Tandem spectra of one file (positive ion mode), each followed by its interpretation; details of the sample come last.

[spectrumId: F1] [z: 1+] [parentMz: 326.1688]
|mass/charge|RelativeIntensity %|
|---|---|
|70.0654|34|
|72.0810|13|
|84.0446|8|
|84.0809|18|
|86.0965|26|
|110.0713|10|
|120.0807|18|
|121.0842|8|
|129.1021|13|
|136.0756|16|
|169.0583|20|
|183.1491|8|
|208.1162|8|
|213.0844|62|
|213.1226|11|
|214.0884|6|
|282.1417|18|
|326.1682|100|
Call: Likely formula C13H25N3O5 ([M+Na]+, ion C13H25N3NaO5+). Elutes at 1.0 min.
Peak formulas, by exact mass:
  m/z 326.1682 precursor
  m/z 282.1417 C11H21N3NaO4+
  m/z 213.1226 C10H17N2O3+
  m/z 213.0844 C7H14N2NaO4+
  m/z 183.1491 C10H19N2O+
  m/z 169.0583 C5H10N2NaO3+
  m/z 110.0713 C5H8N3+
  m/z 86.0965 C5H12N+
  m/z 84.0809 C5H10N+
  m/z 84.0446 C4H6NO+
  m/z 72.0810 C4H10N+
  m/z 70.0654 C4H8N+

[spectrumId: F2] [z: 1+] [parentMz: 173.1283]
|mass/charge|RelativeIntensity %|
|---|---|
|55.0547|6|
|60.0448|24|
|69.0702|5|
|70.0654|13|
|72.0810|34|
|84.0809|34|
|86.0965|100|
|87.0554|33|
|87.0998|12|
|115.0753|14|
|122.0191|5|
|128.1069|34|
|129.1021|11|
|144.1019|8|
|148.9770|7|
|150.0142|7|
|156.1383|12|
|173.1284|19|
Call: Ion formula C8H17N2O2+; adduct and structure open. Possibly formed in the source. Elutes at 0.5 min.
Peak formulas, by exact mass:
  m/z 173.1284 precursor
  m/z 144.1019 C7H14NO2+
  m/z 128.1069 C7H14NO+
  m/z 115.0753 C6H11O2+
  m/z 87.0554 C3H7N2O+
  m/z 86.0965 C5H12N+
  m/z 84.0809 C5H10N+
  m/z 72.0810 C4H10N+
  m/z 70.0654 C4H8N+
  m/z 69.0702 C5H9+
  m/z 60.0448 C2H6NO+
  m/z 55.0547 C4H7+

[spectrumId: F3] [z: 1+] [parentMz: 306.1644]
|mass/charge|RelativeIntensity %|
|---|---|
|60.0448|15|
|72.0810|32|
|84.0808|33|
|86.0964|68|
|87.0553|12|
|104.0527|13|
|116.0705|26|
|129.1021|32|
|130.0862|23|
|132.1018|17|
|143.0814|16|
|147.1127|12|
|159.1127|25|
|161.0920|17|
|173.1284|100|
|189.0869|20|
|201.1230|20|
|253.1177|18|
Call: Likely formula C12H23N3O6 ([M+H]+, ion C12H24N3O6+). Elutes at 0.4 min.
Peak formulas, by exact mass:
  m/z 253.1177 C12H17N2O4+
  m/z 201.1230 C9H17N2O3+
  m/z 189.0869 C7H13N2O4+
  m/z 173.1284 C8H17N2O2+
  m/z 161.0920 C6H13N2O3+
  m/z 159.1127 C7H15N2O2+
  m/z 147.1127 C6H15N2O2+
  m/z 143.0814 C6H11N2O2+
  m/z 132.1018 C6H14NO2+
  m/z 130.0862 C6H12NO2+
  m/z 116.0705 C5H10NO2+
  m/z 87.0553 C3H7N2O+
  m/z 86.0964 C5H12N+
  m/z 84.0808 C5H10N+
  m/z 72.0810 C4H10N+
  m/z 60.0448 C2H6NO+

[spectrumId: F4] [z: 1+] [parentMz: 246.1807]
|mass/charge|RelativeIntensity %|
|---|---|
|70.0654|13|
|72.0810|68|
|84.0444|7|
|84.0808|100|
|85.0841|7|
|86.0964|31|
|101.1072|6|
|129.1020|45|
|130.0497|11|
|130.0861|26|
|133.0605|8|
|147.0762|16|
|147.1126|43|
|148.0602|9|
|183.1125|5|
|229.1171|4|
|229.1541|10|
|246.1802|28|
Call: Likely formula C11H23N3O3 ([M+H]+, ion C11H24N3O3+). Likely class: Carboxylic acids and derivatives. Elutes at 0.3 min.
Possible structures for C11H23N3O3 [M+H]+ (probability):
  Valyllysine, CC(C)C(N)C(=O)NC(CCCCN)C(=O)O, p=39%
  Lysylvaline, CC(C)C(NC(=O)C(N)CCCCN)C(=O)O, p=5%
  something else, p=56%
Peak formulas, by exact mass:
  m/z 246.1802 precursor
  m/z 229.1541 C11H21N2O3+
  m/z 183.1125 C9H15N2O2+
  m/z 147.1126 C6H15N2O2+
  m/z 147.0762 C5H11N2O3+
  m/z 133.0605 C4H9N2O3+
  m/z 130.0861 C6H12NO2+
  m/z 130.0497 C5H8NO3+
  m/z 101.1072 C5H13N2+
  m/z 86.0964 C5H12N+
  m/z 84.0808 C5H10N+
  m/z 84.0444 C4H6NO+
  m/z 72.0810 C4H10N+
  m/z 70.0654 C4H8N+

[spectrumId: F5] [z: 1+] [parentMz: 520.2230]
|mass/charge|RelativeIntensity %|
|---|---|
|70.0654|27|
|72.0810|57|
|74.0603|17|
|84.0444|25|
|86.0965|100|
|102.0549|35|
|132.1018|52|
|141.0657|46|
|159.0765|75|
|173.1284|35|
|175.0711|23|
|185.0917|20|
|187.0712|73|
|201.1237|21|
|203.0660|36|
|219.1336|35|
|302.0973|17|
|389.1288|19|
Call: Likely formula C20H33N5O11 ([M+H]+, ion C20H34N5O11+). Elutes at 1.2 min.
Peak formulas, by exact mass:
  m/z 389.1288 C14H21N4O9+
  m/z 302.0973 C11H16N3O7+
  m/z 219.1336 C9H19N2O4+
  m/z 203.0660 C7H11N2O5+
  m/z 201.1237 C9H17N2O3+
  m/z 187.0712 C7H11N2O4+
  m/z 185.0917 C8H13N2O3+
  m/z 175.0711 C6H11N2O4+
  m/z 173.1284 C8H17N2O2+
  m/z 159.0765 C6H11N2O3+
  m/z 141.0657 C6H9N2O2+
  m/z 132.1018 C6H14NO2+
  m/z 102.0549 C4H8NO2+
  m/z 86.0965 C5H12N+
  m/z 84.0444 C4H6NO+
  m/z 74.0603 C3H8NO+
  m/z 72.0810 C4H10N+
  m/z 70.0654 C4H8N+

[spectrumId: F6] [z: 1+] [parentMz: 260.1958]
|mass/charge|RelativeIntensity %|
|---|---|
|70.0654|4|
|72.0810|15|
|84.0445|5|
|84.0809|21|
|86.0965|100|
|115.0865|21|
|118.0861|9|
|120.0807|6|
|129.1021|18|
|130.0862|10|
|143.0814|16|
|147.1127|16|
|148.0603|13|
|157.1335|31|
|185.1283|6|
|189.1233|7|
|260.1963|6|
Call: [M+H]+ of C12H25N3O3. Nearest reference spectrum Lysyl-Isoleucine, N(C(=O)C(N)CCCCN)C(C(=O)O)C(C)CC; the fit is partial, so an isomer is as likely. Could also be isoleucyl-lysine (CCC(C)C(N)C(=O)NC(CCCCN)C(=O)O). Elutes at 0.5 min.
Peak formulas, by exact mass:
  m/z 260.1963 precursor
  m/z 147.1127 C6H15N2O2+
  m/z 130.0862 C6H12NO2+
  m/z 86.0965 C5H12N+
  m/z 84.0809 C5H10N+
  m/z 84.0445 C4H6NO+
  m/z 72.0810 C4H10N+
  m/z 70.0654 C4H8N+

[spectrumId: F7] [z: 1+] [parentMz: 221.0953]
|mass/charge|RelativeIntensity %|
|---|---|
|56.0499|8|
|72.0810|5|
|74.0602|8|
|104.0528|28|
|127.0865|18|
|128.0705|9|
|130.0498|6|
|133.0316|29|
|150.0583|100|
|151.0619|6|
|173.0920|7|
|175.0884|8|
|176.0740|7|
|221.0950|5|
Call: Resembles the [M+H]+ spectrum of Glycyl-dl-methionine (CSCCC(NC(=O)CN)C(=O)O, m/z 207.0798); the precursor differs by +CH2. That gives C8H16N2O3S ([M+H]+). Probably one more CH2 (methylated form or homolog); the site is not known. The scaffold is a hypothesis. Elutes at 0.4 min.
Peak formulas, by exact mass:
  m/z 221.0950 precursor
  m/z 173.0920 C7H13N2O3+
  m/z 150.0583 C5H12NO2S+
  m/z 133.0316 C5H9O2S+
  m/z 130.0498 C5H8NO3+
  m/z 128.0705 C6H10NO2+
  m/z 127.0865 C6H11N2O+
  m/z 104.0528 C4H10NS+
  m/z 74.0602 C3H8NO+
  m/z 72.0810 C4H10N+
  m/z 56.0499 C3H6N+

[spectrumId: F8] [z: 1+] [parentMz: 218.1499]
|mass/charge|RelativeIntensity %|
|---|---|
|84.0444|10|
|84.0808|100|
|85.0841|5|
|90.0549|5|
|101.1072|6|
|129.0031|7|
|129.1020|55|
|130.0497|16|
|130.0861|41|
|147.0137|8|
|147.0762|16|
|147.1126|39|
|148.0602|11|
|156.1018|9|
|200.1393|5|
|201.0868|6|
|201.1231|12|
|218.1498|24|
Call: Level 3: related to the [M+H]+ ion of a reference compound, NC(CCCCNC(=O)CCC(N)C(=O)O)C(=O)O, with -C2H2O2 (-58.0055 Da). Formula C9H19N3O3, [M+H]+. The scaffold is a hypothesis. Elutes at 0.2 min.
Peak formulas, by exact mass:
  m/z 218.1498 precursor
  m/z 201.1231 C9H17N2O3+
  m/z 200.1393 C9H18N3O2+
  m/z 156.1018 C8H14NO2+
  m/z 147.1126 C6H15N2O2+
  m/z 130.0861 C6H12NO2+
  m/z 130.0497 C5H8NO3+
  m/z 101.1072 C5H13N2+
  m/z 90.0549 C3H8NO2+
  m/z 84.0808 C5H10N+
  m/z 84.0444 C4H6NO+

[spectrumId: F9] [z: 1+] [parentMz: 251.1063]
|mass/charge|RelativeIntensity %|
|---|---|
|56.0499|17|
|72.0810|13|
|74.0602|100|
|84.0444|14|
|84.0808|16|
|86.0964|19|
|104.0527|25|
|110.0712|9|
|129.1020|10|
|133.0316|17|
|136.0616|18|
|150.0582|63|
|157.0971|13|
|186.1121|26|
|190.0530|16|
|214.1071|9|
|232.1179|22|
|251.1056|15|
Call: Tentative: Thr-Met (C9H18N2O4S, [M+H]+), C(=O)(O)C(CCSC)NC(=O)C(N)C(C)O, or a close isomer. Elutes at 0.4 min.
Peak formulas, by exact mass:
  m/z 251.1056 precursor
  m/z 190.0530 C7H12NO3S+
  m/z 157.0971 C7H13N2O2+
  m/z 150.0582 C5H12NO2S+
  m/z 133.0316 C5H9O2S+
  m/z 104.0527 C4H10NS+
  m/z 86.0964 C5H12N+
  m/z 84.0808 C5H10N+
  m/z 84.0444 C4H6NO+
  m/z 74.0602 C3H8NO+
  m/z 72.0810 C4H10N+
  m/z 56.0499 C3H6N+

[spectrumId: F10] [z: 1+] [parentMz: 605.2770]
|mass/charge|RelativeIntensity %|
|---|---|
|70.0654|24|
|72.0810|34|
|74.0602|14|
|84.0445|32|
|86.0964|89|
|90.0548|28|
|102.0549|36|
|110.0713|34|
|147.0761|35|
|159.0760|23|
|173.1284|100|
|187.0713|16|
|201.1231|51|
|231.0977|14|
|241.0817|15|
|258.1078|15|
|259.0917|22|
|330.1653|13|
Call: Likely formula C24H40N6O12 ([M+H]+, ion C24H41N6O12+). Elutes at 1.2 min.
Peak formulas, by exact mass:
  m/z 330.1653 C14H24N3O6+
  m/z 259.0917 C10H15N2O6+
  m/z 258.1078 C10H16N3O5+
  m/z 241.0817 C10H13N2O5+
  m/z 201.1231 C9H17N2O3+
  m/z 187.0713 C7H11N2O4+
  m/z 173.1284 C8H17N2O2+
  m/z 159.0760 C6H11N2O3+
  m/z 147.0761 C5H11N2O3+
  m/z 110.0713 C5H8N3+
  m/z 102.0549 C4H8NO2+
  m/z 90.0548 C3H8NO2+
  m/z 86.0964 C5H12N+
  m/z 84.0445 C4H6NO+
  m/z 74.0602 C3H8NO+
  m/z 72.0810 C4H10N+
  m/z 70.0654 C4H8N+

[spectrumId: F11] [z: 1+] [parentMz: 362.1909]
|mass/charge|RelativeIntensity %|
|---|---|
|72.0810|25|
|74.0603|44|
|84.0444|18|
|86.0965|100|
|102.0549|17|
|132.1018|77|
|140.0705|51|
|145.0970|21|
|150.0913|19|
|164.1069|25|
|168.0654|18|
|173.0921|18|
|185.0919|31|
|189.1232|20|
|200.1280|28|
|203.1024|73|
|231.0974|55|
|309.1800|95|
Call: Likely formula C15H27N3O7 ([M+H]+, ion C15H28N3O7+). Elutes at 1.1 min.
Peak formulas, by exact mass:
  m/z 231.0974 C9H15N2O5+
  m/z 203.1024 C8H15N2O4+
  m/z 200.1280 C10H18NO3+
  m/z 189.1232 C8H17N2O3+
  m/z 185.0919 C8H13N2O3+
  m/z 173.0921 C7H13N2O3+
  m/z 168.0654 C8H10NO3+
  m/z 164.1069 C10H14NO+
  m/z 150.0913 C9H12NO+
  m/z 145.0970 C6H13N2O2+
  m/z 140.0705 C7H10NO2+
  m/z 132.1018 C6H14NO2+
  m/z 102.0549 C4H8NO2+
  m/z 86.0965 C5H12N+
  m/z 84.0444 C4H6NO+
  m/z 74.0603 C3H8NO+
  m/z 72.0810 C4H10N+

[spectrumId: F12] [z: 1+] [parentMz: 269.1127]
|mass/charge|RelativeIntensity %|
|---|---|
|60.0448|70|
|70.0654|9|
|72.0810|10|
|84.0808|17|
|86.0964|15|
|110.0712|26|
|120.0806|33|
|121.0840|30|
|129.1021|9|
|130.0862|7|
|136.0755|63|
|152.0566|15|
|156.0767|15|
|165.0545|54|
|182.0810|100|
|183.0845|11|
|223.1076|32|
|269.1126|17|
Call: Level 3: C12H16N2O5 | [M+H]+ | Ser-Tyr or isomer | c1(O)ccc(CC(NC(=O)C(N)CO)C(=O)O)cc1. Elutes at 0.5 min.
Peak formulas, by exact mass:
  m/z 269.1126 precursor
  m/z 223.1076 C11H15N2O3+
  m/z 182.0810 C9H12NO3+
  m/z 165.0545 C9H9O3+
  m/z 60.0448 C2H6NO+

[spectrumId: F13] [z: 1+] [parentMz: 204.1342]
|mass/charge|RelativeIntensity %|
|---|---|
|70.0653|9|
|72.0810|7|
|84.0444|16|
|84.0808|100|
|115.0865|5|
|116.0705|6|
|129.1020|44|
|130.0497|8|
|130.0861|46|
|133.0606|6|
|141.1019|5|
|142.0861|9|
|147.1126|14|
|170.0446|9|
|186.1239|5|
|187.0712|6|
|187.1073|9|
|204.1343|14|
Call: Ion formula C8H18N3O3+; adduct and structure open. Likely class: Carboxylic acids and derivatives. Elutes at 0.2 min.
Peak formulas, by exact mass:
  m/z 204.1343 precursor
  m/z 187.1073 C8H15N2O3+
  m/z 186.1239 C8H16N3O2+
  m/z 147.1126 C6H15N2O2+
  m/z 142.0861 C7H12NO2+
  m/z 141.1019 C7H13N2O+
  m/z 133.0606 C4H9N2O3+
  m/z 130.0861 C6H12NO2+
  m/z 130.0497 C5H8NO3+
  m/z 116.0705 C5H10NO2+
  m/z 115.0865 C5H11N2O+
  m/z 84.0808 C5H10N+
  m/z 84.0444 C4H6NO+
  m/z 72.0810 C4H10N+
  m/z 70.0653 C4H8N+

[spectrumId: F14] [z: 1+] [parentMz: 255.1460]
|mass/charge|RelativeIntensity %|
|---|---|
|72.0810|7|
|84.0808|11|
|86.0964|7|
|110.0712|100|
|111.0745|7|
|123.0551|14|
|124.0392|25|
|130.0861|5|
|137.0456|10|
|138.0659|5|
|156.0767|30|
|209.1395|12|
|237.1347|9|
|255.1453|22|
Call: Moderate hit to histidyl-dl-valine, CC(C)C(NC(=O)C(N)Cc1c[nH]cn1)C(=O)O; C11H18N4O3 as [M+H]+. The formula is firmer than the structure. Elutes at 0.3 min.
Peak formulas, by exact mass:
  m/z 255.1453 precursor
  m/z 237.1347 C11H17N4O2+
  m/z 209.1395 C10H17N4O+
  m/z 156.0767 C6H10N3O2+
  m/z 138.0659 C6H8N3O+
  m/z 130.0861 C6H12NO2+
  m/z 110.0712 C5H8N3+
  m/z 86.0964 C5H12N+
  m/z 84.0808 C5H10N+
  m/z 72.0810 C4H10N+

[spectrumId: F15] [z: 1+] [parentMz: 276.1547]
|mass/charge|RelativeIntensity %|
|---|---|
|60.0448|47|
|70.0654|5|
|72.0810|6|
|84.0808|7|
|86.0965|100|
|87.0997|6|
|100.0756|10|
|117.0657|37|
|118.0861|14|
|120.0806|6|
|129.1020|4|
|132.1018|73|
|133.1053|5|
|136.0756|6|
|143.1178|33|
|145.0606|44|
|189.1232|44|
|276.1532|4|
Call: Level 3: related to the [M+H]+ ion of Gly-Ile, CCC(C)C(NC(=O)CN)C(=O)O, with +C3H5NO2 (+87.0320 Da). That gives C11H21N3O5 ([M+H]+). The link is tentative. Elutes at 0.7 min.
Peak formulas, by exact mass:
  m/z 276.1532 precursor
  m/z 189.1232 C8H17N2O3+
  m/z 143.1178 C7H15N2O+
  m/z 132.1018 C6H14NO2+
  m/z 118.0861 C5H12NO2+
  m/z 86.0965 C5H12N+
  m/z 84.0808 C5H10N+
  m/z 72.0810 C4H10N+
  m/z 70.0654 C4H8N+
  m/z 60.0448 C2H6NO+

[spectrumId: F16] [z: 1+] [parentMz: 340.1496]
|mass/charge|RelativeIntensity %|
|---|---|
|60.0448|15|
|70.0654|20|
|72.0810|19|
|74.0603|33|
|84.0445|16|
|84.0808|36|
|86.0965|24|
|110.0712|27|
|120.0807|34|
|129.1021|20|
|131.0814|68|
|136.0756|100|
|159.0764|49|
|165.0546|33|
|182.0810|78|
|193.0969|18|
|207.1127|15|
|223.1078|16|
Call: Likely formula C15H21N3O6 ([M+H]+, ion C15H22N3O6+). Elutes at 0.5 min.
Possible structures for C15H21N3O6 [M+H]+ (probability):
  Ser-Ala-Tyr, CC(NC(=O)C(N)CO)C(=O)NC(Cc1ccc(O)cc1)C(=O)O, p=15%
  something else, p=85%
Peak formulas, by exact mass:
  m/z 223.1078 C11H15N2O3+
  m/z 207.1127 C11H15N2O2+
  m/z 193.0969 C10H13N2O2+
  m/z 182.0810 C9H12NO3+
  m/z 165.0546 C9H9O3+
  m/z 159.0764 C6H11N2O3+
  m/z 131.0814 C5H11N2O2+
  m/z 110.0712 C5H8N3+
  m/z 86.0965 C5H12N+
  m/z 84.0808 C5H10N+
  m/z 84.0445 C4H6NO+
  m/z 74.0603 C3H8NO+
  m/z 72.0810 C4H10N+
  m/z 70.0654 C4H8N+
  m/z 60.0448 C2H6NO+

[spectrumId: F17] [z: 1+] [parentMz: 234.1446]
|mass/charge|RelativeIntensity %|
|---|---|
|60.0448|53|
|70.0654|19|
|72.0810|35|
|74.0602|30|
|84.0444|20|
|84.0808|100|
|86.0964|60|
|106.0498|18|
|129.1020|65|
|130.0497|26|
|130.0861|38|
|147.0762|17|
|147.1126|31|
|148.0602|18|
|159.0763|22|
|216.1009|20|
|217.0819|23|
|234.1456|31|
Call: Likely formula C9H19N3O4 ([M+H]+, ion C9H20N3O4+). Likely class: Carboxylic acids and derivatives. Elutes at 0.3 min.
Possible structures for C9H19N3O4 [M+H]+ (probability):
  Seryl-lysine, NCCCCC(NC(=O)C(N)CO)C(=O)O, p=12%
  something else, p=88%
Peak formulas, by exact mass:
  m/z 234.1456 precursor
  m/z 159.0763 C6H11N2O3+
  m/z 148.0602 C5H10NO4+
  m/z 147.1126 C6H15N2O2+
  m/z 147.0762 C5H11N2O3+
  m/z 130.0861 C6H12NO2+
  m/z 130.0497 C5H8NO3+
  m/z 106.0498 C3H8NO3+
  m/z 86.0964 C5H12N+
  m/z 84.0808 C5H10N+
  m/z 84.0444 C4H6NO+
  m/z 74.0602 C3H8NO+
  m/z 72.0810 C4H10N+
  m/z 70.0654 C4H8N+
  m/z 60.0448 C2H6NO+

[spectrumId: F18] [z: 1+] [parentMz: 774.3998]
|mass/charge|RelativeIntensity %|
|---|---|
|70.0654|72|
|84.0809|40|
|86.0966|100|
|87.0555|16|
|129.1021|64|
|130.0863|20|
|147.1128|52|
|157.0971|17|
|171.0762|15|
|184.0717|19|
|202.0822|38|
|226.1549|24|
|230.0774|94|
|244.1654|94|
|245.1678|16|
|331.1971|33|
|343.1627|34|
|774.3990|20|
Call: Likely formula C32H55N9O13 ([M+H]+, ion C32H56N9O13+). Elutes at 0.7 min.
Peak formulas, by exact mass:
  m/z 774.3990 precursor
  m/z 244.1654 C11H22N3O3+
  m/z 226.1549 C11H20N3O2+
  m/z 202.0822 C7H12N3O4+
  m/z 184.0717 C7H10N3O3+
  m/z 171.0762 C7H11N2O3+
  m/z 157.0971 C7H13N2O2+
  m/z 147.1128 C6H15N2O2+
  m/z 130.0863 C6H12NO2+
  m/z 87.0555 C3H7N2O+
  m/z 86.0966 C5H12N+
  m/z 84.0809 C5H10N+
  m/z 70.0654 C4H8N+

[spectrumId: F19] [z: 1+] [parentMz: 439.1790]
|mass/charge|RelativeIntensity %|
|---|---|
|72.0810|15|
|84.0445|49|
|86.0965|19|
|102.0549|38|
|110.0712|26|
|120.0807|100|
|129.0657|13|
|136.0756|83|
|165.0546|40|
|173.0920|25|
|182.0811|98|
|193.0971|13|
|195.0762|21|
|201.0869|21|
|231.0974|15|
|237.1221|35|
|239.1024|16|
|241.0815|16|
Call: Likely formula C19H26N4O8 ([M+H]+, ion C19H27N4O8+). Elutes at 0.6 min.
Peak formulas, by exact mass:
  m/z 241.0815 C10H13N2O5+
  m/z 239.1024 C11H15N2O4+
  m/z 237.1221 C12H17N2O3+
  m/z 231.0974 C9H15N2O5+
  m/z 201.0869 C8H13N2O4+
  m/z 195.0762 C9H11N2O3+
  m/z 193.0971 C10H13N2O2+
  m/z 182.0811 C9H12NO3+
  m/z 173.0920 C7H13N2O3+
  m/z 165.0546 C9H9O3+
  m/z 129.0657 C5H9N2O2+
  m/z 110.0712 C5H8N3+
  m/z 102.0549 C4H8NO2+
  m/z 86.0965 C5H12N+
  m/z 84.0445 C4H6NO+
  m/z 72.0810 C4H10N+

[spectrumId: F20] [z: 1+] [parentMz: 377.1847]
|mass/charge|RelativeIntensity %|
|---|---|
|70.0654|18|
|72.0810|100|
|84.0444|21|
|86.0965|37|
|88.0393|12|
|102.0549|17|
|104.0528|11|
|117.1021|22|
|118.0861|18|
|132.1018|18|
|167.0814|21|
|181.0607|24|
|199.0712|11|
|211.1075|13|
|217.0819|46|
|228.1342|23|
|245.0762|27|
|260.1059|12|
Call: Likely formula C15H28N4O5S ([M+H]+, ion C15H29N4O5S+). Elutes at 1.1 min.
Peak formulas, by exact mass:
  m/z 260.1059 C10H18N3O3S+
  m/z 228.1342 C10H18N3O3+
  m/z 217.0819 C8H13N2O5+
  m/z 211.1075 C10H15N2O3+
  m/z 199.0712 C8H11N2O4+
  m/z 181.0607 C8H9N2O3+
  m/z 167.0814 C8H11N2O2+
  m/z 132.1018 C6H14NO2+
  m/z 118.0861 C5H12NO2+
  m/z 117.1021 C5H13N2O+
  m/z 104.0528 C4H10NS+
  m/z 102.0549 C4H8NO2+
  m/z 88.0393 C3H6NO2+
  m/z 86.0965 C5H12N+
  m/z 84.0444 C4H6NO+
  m/z 72.0810 C4H10N+
  m/z 70.0654 C4H8N+

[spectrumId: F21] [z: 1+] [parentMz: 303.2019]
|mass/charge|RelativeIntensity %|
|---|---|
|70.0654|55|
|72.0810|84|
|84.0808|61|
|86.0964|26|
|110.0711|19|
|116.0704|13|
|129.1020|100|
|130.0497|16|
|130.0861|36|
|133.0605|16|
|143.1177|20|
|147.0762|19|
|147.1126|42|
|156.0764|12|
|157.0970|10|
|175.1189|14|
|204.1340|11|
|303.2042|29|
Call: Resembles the [M+H]+ spectrum of leucylvalyllysine (CC(C)CC(N)C(=O)NC(C(=O)NC(CCCCN)C(=O)O)C(C)C, m/z 359.2653); the precursor differs by -C4H8. That gives C13H26N4O4 ([M+H]+). The scaffold is a hypothesis. Elutes at 0.3 min.
Peak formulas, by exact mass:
  m/z 303.2042 precursor
  m/z 204.1340 C8H18N3O3+
  m/z 157.0970 C7H13N2O2+
  m/z 156.0764 C6H10N3O2+
  m/z 147.1126 C6H15N2O2+
  m/z 147.0762 C5H11N2O3+
  m/z 133.0605 C4H9N2O3+
  m/z 130.0861 C6H12NO2+
  m/z 130.0497 C5H8NO3+
  m/z 116.0704 C5H10NO2+
  m/z 110.0711 C5H8N3+
  m/z 86.0964 C5H12N+
  m/z 84.0808 C5H10N+
  m/z 72.0810 C4H10N+
  m/z 70.0654 C4H8N+

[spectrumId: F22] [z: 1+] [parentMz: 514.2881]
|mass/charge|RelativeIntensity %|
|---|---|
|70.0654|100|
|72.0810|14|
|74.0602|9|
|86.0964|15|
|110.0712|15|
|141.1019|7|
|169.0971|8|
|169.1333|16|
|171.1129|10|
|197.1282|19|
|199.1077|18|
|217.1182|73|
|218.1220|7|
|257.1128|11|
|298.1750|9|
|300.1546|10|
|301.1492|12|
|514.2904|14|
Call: Likely formula C23H39N5O8 ([M+H]+, ion C23H40N5O8+). Likely class: Peptidomimetics. Elutes at 1.2 min.
Possible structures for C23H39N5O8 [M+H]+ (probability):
  CC(C)C(N)C(=O)N1CCCC1C(=O)NC(C(=O)N1CCCC1C(=O)NC(C(=O)O)C(C)O)C(C)O (in silico), p=19%
  something else, p=81%
Peak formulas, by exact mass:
  m/z 514.2904 precursor
  m/z 301.1492 C12H21N4O5+
  m/z 300.1546 C13H22N3O5+
  m/z 298.1750 C14H24N3O4+
  m/z 257.1128 C11H17N2O5+
  m/z 217.1182 C9H17N2O4+
  m/z 199.1077 C9H15N2O3+
  m/z 197.1282 C10H17N2O2+
  m/z 171.1129 C8H15N2O2+
  m/z 169.1333 C9H17N2O+
  m/z 169.0971 C8H13N2O2+
  m/z 141.1019 C7H13N2O+
  m/z 110.0712 C5H8N3+
  m/z 86.0964 C5H12N+
  m/z 74.0602 C3H8NO+
  m/z 72.0810 C4H10N+
  m/z 70.0654 C4H8N+

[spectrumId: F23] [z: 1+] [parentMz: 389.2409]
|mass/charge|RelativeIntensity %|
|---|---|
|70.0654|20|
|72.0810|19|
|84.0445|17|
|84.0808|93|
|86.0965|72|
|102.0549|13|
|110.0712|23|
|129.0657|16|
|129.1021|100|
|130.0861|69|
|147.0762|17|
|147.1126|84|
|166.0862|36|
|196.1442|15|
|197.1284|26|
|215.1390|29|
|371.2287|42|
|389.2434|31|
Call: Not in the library, but it fragments like glutaminylleucyllysine (CC(C)CC(NC(=O)C(N)CCC(N)=O)C(=O)NC(CCCCN)C(=O)O) offset by +0.9840 = +O -HN. That gives C17H32N4O6 ([M+H]+). Most simply NH replaced by O (such as amide to acid), position undetermined. The link is tentative. Elutes at 0.3 min.
Peak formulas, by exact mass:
  m/z 389.2434 precursor
  m/z 371.2287 C17H31N4O5+
  m/z 215.1390 C10H19N2O3+
  m/z 197.1284 C10H17N2O2+
  m/z 196.1442 C10H18N3O+
  m/z 166.0862 C9H12NO2+
  m/z 147.1126 C6H15N2O2+
  m/z 147.0762 C5H11N2O3+
  m/z 130.0861 C6H12NO2+
  m/z 129.0657 C5H9N2O2+
  m/z 110.0712 C5H8N3+
  m/z 102.0549 C4H8NO2+
  m/z 86.0965 C5H12N+
  m/z 84.0808 C5H10N+
  m/z 84.0445 C4H6NO+
  m/z 72.0810 C4H10N+
  m/z 70.0654 C4H8N+

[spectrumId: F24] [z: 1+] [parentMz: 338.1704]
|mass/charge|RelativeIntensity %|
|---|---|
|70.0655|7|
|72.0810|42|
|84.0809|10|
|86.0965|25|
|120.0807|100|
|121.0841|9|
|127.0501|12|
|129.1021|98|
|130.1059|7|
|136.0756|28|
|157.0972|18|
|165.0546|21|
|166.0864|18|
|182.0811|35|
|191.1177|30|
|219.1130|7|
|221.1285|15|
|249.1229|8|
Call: Likely formula C16H23N3O5 ([M+H]+, ion C16H24N3O5+). Elutes at 1.0 min.
Possible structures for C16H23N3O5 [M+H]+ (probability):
  Gly-Val-Tyr, CC(C)C(NC(=O)CN)C(=O)NC(Cc1ccc(O)cc1)C(=O)O, p=19%
  Val-Gly-Tyr, CC(C)C(N)C(=O)NCC(=O)NC(Cc1ccc(O)cc1)C(=O)O, p=4%
  something else, p=77%
Peak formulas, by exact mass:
  m/z 249.1229 C13H17N2O3+
  m/z 221.1285 C12H17N2O2+
  m/z 219.1130 C12H15N2O2+
  m/z 191.1177 C11H15N2O+
  m/z 182.0811 C9H12NO3+
  m/z 166.0864 C9H12NO2+
  m/z 165.0546 C9H9O3+
  m/z 157.0972 C7H13N2O2+
  m/z 127.0501 C5H7N2O2+
  m/z 86.0965 C5H12N+
  m/z 84.0809 C5H10N+
  m/z 72.0810 C4H10N+
  m/z 70.0655 C4H8N+

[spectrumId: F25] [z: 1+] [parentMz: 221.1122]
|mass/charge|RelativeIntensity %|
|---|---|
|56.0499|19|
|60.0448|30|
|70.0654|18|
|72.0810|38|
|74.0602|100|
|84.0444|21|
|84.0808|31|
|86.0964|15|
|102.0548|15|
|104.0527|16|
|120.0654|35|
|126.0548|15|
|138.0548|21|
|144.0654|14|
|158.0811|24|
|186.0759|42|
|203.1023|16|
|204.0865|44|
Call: Likely formula C8H16N2O5 ([M+H]+, ion C8H17N2O5+). Elutes at 0.3 min.
Possible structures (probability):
  threonyl-threonine, CC(O)C(N)C(=O)NC(C(=O)O)C(C)O as [M+H]+, p=30%
  3-hydroxy-2-(3-oxobutanoylamino)butanoic acid, CC(=O)CC(=O)NC(C(=O)O)C(C)O as [M+NH4]+, p=3%
  something else, p=67%
Peak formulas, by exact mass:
  m/z 204.0865 C8H14NO5+
  m/z 203.1023 C8H15N2O4+
  m/z 186.0759 C8H12NO4+
  m/z 158.0811 C7H12NO3+
  m/z 144.0654 C6H10NO3+
  m/z 138.0548 C7H8NO2+
  m/z 126.0548 C6H8NO2+
  m/z 102.0548 C4H8NO2+
  m/z 86.0964 C5H12N+
  m/z 84.0808 C5H10N+
  m/z 84.0444 C4H6NO+
  m/z 74.0602 C3H8NO+
  m/z 72.0810 C4H10N+
  m/z 70.0654 C4H8N+
  m/z 60.0448 C2H6NO+
  m/z 56.0499 C3H6N+

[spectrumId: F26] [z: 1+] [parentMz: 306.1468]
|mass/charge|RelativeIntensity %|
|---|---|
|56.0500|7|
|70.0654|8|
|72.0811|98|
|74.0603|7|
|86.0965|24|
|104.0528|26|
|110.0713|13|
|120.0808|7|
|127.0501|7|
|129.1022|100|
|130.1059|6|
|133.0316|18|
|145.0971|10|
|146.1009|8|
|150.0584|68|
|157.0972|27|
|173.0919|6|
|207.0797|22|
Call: Likely formula C12H23N3O4S ([M+H]+, ion C12H24N3O4S+). Elutes at 1.0 min.
Possible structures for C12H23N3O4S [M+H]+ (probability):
  Val-Gly-Met, CSCCC(NC(=O)CNC(=O)C(N)C(C)C)C(=O)O, p=23%
  Gly-Val-Met, CSCCC(NC(=O)C(NC(=O)CN)C(C)C)C(=O)O, p=10%
  something else, p=67%
Peak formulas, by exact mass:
  m/z 207.0797 C7H15N2O3S+
  m/z 173.0919 C7H13N2O3+
  m/z 157.0972 C7H13N2O2+
  m/z 150.0584 C5H12NO2S+
  m/z 145.0971 C6H13N2O2+
  m/z 133.0316 C5H9O2S+
  m/z 127.0501 C5H7N2O2+
  m/z 110.0713 C5H8N3+
  m/z 104.0528 C4H10NS+
  m/z 86.0965 C5H12N+
  m/z 74.0603 C3H8NO+
  m/z 72.0811 C4H10N+
  m/z 70.0654 C4H8N+
  m/z 56.0500 C3H6N+

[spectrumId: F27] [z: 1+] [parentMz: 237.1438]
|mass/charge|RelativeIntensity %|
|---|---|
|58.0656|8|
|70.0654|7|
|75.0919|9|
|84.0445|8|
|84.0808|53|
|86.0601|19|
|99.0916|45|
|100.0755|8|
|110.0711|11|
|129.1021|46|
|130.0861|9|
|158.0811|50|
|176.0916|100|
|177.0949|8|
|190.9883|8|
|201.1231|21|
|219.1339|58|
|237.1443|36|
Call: Likely formula C9H20N2O5 ([M+H]+, ion C9H21N2O5+). Elutes at 0.2 min.
Peak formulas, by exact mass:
  m/z 237.1443 precursor
  m/z 219.1339 C9H19N2O4+
  m/z 201.1231 C9H17N2O3+
  m/z 176.0916 C7H14NO4+
  m/z 158.0811 C7H12NO3+
  m/z 130.0861 C6H12NO2+
  m/z 100.0755 C5H10NO+
  m/z 99.0916 C5H11N2+
  m/z 86.0601 C4H8NO+
  m/z 84.0808 C5H10N+
  m/z 84.0445 C4H6NO+
  m/z 75.0919 C3H11N2+
  m/z 70.0654 C4H8N+
  m/z 58.0656 C3H8N+

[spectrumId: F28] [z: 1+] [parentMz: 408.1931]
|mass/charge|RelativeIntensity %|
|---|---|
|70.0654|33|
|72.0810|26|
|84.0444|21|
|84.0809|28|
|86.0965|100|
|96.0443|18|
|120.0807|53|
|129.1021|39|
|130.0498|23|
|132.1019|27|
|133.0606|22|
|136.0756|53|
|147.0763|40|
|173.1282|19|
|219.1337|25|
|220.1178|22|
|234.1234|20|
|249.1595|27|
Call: Ion C20H27FN3O5+; neutral C20H26FN3O5, RDBE 9; structure open. Elutes at 0.6 min.
Peak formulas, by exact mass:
  m/z 234.1234 C12H16N3O2+
  m/z 220.1178 C9H18NO5+
  m/z 219.1337 C9H19N2O4+
  m/z 173.1282 C8H17N2O2+
  m/z 147.0763 C5H11N2O3+
  m/z 133.0606 C4H9N2O3+
  m/z 132.1019 C6H14NO2+
  m/z 130.0498 C5H8NO3+
  m/z 96.0443 C5H6NO+
  m/z 86.0965 C5H12N+
  m/z 84.0809 C5H10N+
  m/z 84.0444 C4H6NO+
  m/z 72.0810 C4H10N+
  m/z 70.0654 C4H8N+

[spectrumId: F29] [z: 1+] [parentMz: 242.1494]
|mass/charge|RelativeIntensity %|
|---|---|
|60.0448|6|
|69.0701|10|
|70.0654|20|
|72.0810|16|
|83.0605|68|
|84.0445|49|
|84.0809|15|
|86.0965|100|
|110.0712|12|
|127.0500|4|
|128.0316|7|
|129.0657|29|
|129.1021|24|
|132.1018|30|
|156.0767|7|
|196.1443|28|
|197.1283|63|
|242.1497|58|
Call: Ion formula C11H20N3O3+; adduct and structure open. Elutes at 0.5 min.
Peak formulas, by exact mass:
  m/z 242.1497 precursor
  m/z 197.1283 C10H17N2O2+
  m/z 196.1443 C10H18N3O+
  m/z 156.0767 C6H10N3O2+
  m/z 132.1018 C6H14NO2+
  m/z 129.0657 C5H9N2O2+
  m/z 127.0500 C5H7N2O2+
  m/z 110.0712 C5H8N3+
  m/z 86.0965 C5H12N+
  m/z 84.0809 C5H10N+
  m/z 84.0445 C4H6NO+
  m/z 83.0605 C4H7N2+
  m/z 72.0810 C4H10N+
  m/z 70.0654 C4H8N+
  m/z 69.0701 C5H9+
  m/z 60.0448 C2H6NO+

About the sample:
Sample origin: Mus musculus
Acquired on: Q Exactive
Material: feces
Method: C18 UHPLC, Q Exactive, positive mode
Strain: C57BL/6N
Project: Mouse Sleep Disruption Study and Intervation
